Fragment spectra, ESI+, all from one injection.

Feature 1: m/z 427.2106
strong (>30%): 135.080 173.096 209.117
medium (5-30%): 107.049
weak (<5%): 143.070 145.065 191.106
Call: Ion formula C25H31O6+; adduct and structure open. Likely class: Benzene and substituted derivatives. Retention time: 304 s.

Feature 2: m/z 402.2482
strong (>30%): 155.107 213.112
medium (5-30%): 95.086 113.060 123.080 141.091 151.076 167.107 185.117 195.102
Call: Ion C20H36NO7+, likely [M+NH4]+ of C20H32O7; structure open. Retention time: 283 s.
Ranked candidates for C20H32O7 [M+NH4]+: mbas#3, CC=C(C)C(=O)OC1CC(O)C(OC(C)CCCCC=CC(=O)O)OC1C: 0.08; CCCCC(O)C=CC(=O)OC1C(C)OC2(CO)CC(C)C(=O)OC2C1C: 0.04; something else: 0.88

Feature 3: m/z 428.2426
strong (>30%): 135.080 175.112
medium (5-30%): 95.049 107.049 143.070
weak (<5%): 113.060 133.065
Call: Ion formula C25H34NO5+; adduct and structure open. Retention time: 330 s.

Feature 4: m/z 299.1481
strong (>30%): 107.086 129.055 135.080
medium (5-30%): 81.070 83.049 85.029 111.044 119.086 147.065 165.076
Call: Ion C15H23O6+, likely [M+H]+ of C15H22O6; structure open. Retention time: 274 s.
Ranked candidates for C15H22O6 [M+H]+: Cc1ccc(C2OCC(O)C(C(O)C(O)CO)O2)cc1C: 0.11; Cc1ccc(C2OC(CO)C(O)C(C(O)CO)O2)cc1C: 0.08; Cc1ccc(C2OCC(O)C(C(O)C(O)CO)O2)c(C)c1: 0.06; something else: 0.75

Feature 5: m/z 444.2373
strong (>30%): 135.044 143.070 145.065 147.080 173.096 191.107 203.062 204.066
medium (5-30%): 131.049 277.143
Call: Ion formula C25H34NO6+; adduct and structure open. Retention time: 308 s.

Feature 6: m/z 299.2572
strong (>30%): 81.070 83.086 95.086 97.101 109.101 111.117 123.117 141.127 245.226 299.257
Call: Ion formula C18H35O3+; adduct and structure open. Retention time: 319 s.

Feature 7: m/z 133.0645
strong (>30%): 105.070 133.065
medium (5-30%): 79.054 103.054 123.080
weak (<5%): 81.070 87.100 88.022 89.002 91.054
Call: Ion formula C9H9O+; adduct and structure open. Retention time: 308 s.

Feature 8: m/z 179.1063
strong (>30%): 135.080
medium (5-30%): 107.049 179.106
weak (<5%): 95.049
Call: Ion formula C11H15O2+; adduct and structure open. Possibly formed in the source. Retention time: 294 s.

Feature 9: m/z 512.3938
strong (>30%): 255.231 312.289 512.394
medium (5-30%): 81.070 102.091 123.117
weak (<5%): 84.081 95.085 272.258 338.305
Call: Tentative composition C29H54NO6+. Retention time: 318 s.

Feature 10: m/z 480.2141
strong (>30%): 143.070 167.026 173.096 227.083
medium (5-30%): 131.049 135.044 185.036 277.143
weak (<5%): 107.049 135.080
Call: Ion C25H35ClNO6+, likely [M+NH4]+ of C25H31ClO6; structure open. Likely class: Benzene and substituted derivatives. Retention time: 306 s.
Ranked candidates for C25H31ClO6 [M+NH4]+: C=C(C)C(=O)OCC(O)COc1ccc(C(C)(C)c2ccc(OCC(O)CCl)cc2)cc1 (in silico): 0.22; something else: 0.78

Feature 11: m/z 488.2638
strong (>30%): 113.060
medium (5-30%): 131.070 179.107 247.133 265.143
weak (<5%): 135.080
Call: Ion C27H38NO7+, likely [M+NH4]+ of C27H34O7; structure open. Retention time: 323 s.

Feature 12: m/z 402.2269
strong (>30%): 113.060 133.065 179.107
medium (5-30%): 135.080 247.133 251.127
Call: Ion formula C23H32NO5+; adduct and structure open. Retention time: 308 s.

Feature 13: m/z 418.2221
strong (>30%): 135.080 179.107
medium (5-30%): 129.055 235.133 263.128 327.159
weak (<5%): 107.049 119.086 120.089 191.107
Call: Ion C23H32NO6+, likely [M+NH4]+ of C23H28O6; structure open. Retention time: 271 s.

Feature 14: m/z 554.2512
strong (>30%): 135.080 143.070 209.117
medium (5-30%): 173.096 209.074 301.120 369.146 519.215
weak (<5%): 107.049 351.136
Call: Ion C28H41ClNO8+, likely [M+NH4]+ of C28H37ClO8; structure open. Likely class: Benzene and substituted derivatives. Retention time: 272 s.

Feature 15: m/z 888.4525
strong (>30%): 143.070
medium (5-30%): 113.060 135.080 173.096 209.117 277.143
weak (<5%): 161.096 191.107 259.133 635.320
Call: Ion C50H66NO13+, likely [M+NH4]+ of C50H62O13; structure open. Retention time: 336 s.
Ranked candidates for C50H62O13 [M+NH4]+: C=C(C)C(=O)OCC(O)COc1ccc(C(C)(C)c2ccc(OCC(O)COCC(O)COc3ccc(C(C)(C)c4ccc(OCC(O)COC(=O)C(=C)C)cc4)cc3)cc2)cc1 (in silico): 0.16; CC=CC(=O)OCC(O)COc1ccc(C(C)(C)c2ccc(OCC(O)COCC(O)COc3ccc(C(C)(C)c4ccc(OCC(O)COC(=O)C=CC)cc4)cc3)cc2)cc1 (in silico): 0.05; something else: 0.79

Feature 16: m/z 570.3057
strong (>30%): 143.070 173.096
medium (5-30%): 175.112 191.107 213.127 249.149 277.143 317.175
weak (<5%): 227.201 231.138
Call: Ion C32H44NO8+, likely [M+NH4]+ of C32H40O8; structure open. Retention time: 327 s.

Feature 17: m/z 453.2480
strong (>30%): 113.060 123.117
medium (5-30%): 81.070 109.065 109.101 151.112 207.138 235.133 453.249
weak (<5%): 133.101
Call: Ion formula C24H37O8+; adduct and structure open. Retention time: 333 s.

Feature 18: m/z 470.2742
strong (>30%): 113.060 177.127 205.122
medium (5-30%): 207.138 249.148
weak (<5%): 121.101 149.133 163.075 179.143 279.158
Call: Ion C24H40NO8+, likely [M+NH4]+ of C24H36O8; structure open. Retention time: 298 s.

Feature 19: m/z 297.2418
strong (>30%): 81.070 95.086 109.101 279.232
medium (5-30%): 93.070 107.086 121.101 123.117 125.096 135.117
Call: Ion formula C18H33O3+; adduct and structure open. Retention time: 329 s.

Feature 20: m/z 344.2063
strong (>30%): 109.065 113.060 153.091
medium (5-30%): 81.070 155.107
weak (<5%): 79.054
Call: Ion formula C17H30NO6+; adduct and structure open. Retention time: 284 s.

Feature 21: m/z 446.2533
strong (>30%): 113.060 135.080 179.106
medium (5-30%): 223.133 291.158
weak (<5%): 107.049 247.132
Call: Ion C25H36NO6+, likely [M+NH4]+ of C25H32O6; structure open. Retention time: 296 s.
Ranked candidates for C25H32O6 [M+NH4]+: C=C(C)C(=O)OCCOCCOc1ccc(C(C)(C)c2ccc(OCCO)cc2)cc1: 0.46; something else: 0.54

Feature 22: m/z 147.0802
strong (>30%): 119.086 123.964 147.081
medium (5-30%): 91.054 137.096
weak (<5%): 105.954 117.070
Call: Ion formula C10H11O+; adduct and structure open. Retention time: 325 s.

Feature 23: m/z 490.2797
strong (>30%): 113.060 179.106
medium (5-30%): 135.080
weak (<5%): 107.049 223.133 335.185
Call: Ion C27H40NO7+, likely [M+NH4]+ of C27H36O7; structure open. Retention time: 293 s.

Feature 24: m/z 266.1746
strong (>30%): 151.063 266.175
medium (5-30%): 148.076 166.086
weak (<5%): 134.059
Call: Ion C15H24NO3+, likely [M+H]+ of C15H23NO3; structure open. Likely class: Benzene and substituted derivatives. Retention time: 313 s.
Ranked candidates for C15H23NO3 [M+H]+: 2-butoxyethyl 4-(dimethylamino)benzoate, CCCCOCCOC(=O)c1ccc(N(C)C)cc1: 0.46; 6-hydroxyhexyl 4-(dimethylamino)benzoate, CN(C)c1ccc(C(=O)OCCCCCCO)cc1: 0.23; something else: 0.31

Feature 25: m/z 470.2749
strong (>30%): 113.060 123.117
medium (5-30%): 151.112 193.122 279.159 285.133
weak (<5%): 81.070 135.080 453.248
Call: Ion C24H40NO8+, likely [M+NH4]+ of C24H36O8; structure open. Retention time: 329 s.

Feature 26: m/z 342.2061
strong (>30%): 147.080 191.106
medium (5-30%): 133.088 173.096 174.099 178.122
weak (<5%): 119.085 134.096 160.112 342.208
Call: Ion formula C21H28NO3+; adduct and structure open. Likely class: Benzene and substituted derivatives. Retention time: 304 s.

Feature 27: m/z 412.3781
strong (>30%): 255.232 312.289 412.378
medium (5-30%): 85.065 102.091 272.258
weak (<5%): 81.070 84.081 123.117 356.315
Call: Ion C25H50NO3+, likely [M+H]+ of C25H49NO3; structure open. Retention time: 310 s.
Ranked candidates for C25H49NO3 [M+H]+: CCCCCCCCCCCCCC(=O)OCCN1C(C)(C)CC(O)CC1(C)C (in silico): 0.18; something else: 0.82

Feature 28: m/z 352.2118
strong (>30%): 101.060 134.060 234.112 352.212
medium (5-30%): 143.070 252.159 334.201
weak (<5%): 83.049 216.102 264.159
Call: Ion C19H30NO5+, likely [M+H]+ of C19H29NO5; structure open. Likely class: Benzene and substituted derivatives. Retention time: 277 s.

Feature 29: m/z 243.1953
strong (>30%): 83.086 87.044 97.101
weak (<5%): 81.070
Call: Ion formula C14H27O3+; adduct and structure open. Retention time: 292 s.

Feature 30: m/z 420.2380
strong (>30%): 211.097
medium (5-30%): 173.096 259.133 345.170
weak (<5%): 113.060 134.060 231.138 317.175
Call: Ion C23H34NO6+, likely [M+NH4]+ of C23H30O6; structure open. Likely class: Benzene and substituted derivatives. Retention time: 326 s.

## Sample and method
Sample origin: Homo sapiens
MS platform: Q Exactive
Study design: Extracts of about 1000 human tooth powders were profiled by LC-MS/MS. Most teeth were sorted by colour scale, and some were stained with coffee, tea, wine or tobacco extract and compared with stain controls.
Extract: methanol-water (1:1)
Clinical group: no disease reported
Material: tooth powder
Method: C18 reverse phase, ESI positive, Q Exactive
Title: phase2 1000 teeth
